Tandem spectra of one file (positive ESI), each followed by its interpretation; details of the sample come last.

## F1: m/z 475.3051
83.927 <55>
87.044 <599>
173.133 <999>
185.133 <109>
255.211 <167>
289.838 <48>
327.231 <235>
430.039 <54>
Ion C28H43O6+, likely [M+H]+ of C28H42O6; structure open. Likely class: Prenol lipids. Estimated probability 0.94. Observed at 462 s.
Ranked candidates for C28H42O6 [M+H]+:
- CC(=O)OCCOCCOCCOC(=O)C1(C)CCCC2(C)c3ccc(C(C)C)cc3CCC12 (in silico) (0.21)
- something else (0.79)

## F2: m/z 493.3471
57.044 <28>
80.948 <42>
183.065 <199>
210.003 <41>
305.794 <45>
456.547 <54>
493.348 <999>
Unknown. Observed at 472 s.

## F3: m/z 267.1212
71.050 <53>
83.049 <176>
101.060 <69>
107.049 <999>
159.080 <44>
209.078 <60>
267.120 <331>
Ion formula C14H19O5+; adduct and structure open. Estimated probability 0.99. Observed at 475 s.

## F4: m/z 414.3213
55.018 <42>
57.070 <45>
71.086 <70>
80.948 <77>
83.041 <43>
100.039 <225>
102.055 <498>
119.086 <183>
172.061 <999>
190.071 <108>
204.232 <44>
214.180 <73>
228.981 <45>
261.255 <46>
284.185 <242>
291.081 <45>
Ion C23H44NO5+, likely [M+H]+ of C23H43NO5; structure open. Estimated probability 0.93. Observed at 479 s.

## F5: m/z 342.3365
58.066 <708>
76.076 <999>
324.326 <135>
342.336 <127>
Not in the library, but it fragments like Lauric isopropanolamide (CCCCCCCCCCCC(=O)NCC(C)O) offset by +84.0939 = +C6H12. Formula C21H43NO2, [M+H]+. Reads as C6H12 more (longer chain). Observed at 491 s.

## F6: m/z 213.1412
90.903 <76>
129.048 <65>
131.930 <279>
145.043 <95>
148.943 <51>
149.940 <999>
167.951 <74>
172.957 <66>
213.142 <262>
No annotation. Observed at 523 s.

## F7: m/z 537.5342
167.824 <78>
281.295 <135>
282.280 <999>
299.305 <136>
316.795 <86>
Ion C34H69N2O2+, likely [M+H]+ of C34H68N2O2; structure open. Likely class: Fatty Acyls. Estimated probability 0.99. Observed at 534 s.
Ranked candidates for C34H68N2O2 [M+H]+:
- N-[2-(hexadecanoylamino)ethyl]hexadecanamide, CCCCCCCCCCCCCCCC(=O)NCCNC(=O)CCCCCCCCCCCCCCC (0.53)
- something else (0.47)

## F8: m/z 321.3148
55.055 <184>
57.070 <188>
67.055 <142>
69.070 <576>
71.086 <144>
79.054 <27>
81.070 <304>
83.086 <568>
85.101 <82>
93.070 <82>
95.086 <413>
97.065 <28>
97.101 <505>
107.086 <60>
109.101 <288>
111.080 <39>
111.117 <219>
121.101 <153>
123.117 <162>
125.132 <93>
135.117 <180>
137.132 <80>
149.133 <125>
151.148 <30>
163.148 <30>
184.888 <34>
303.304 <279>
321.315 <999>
Ion formula C22H41O+; adduct and structure open. Likely class: Fatty Acyls. Estimated probability 1.00. Observed at 543 s.

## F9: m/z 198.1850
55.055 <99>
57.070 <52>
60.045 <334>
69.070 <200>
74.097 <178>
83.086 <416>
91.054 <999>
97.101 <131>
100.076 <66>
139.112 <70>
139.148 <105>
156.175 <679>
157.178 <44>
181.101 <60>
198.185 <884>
Ion C12H24NO+, likely [M+H]+ of C12H23NO; structure open. Estimated probability 0.86. Observed at 706 s.

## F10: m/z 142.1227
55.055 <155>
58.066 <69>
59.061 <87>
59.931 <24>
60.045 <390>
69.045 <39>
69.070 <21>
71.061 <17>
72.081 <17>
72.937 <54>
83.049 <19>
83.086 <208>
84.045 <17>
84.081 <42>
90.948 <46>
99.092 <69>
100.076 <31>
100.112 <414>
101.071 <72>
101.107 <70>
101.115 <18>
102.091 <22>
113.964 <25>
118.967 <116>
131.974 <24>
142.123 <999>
Ion formula C8H16NO+; adduct and structure open. Estimated probability 0.99. Observed at 707 s.

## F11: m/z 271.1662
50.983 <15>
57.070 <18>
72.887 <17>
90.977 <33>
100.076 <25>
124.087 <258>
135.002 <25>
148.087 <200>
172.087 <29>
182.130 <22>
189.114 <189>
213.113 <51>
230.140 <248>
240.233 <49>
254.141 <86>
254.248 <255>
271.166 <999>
Ion formula C14H19N6+; adduct and structure open. This ion alone may not settle the call. Estimated probability 0.93. Observed at 710 s.

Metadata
Instrument: Q Exactive
Method: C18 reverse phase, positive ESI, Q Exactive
Run type: standard
Project: ONR Primary Bile acids
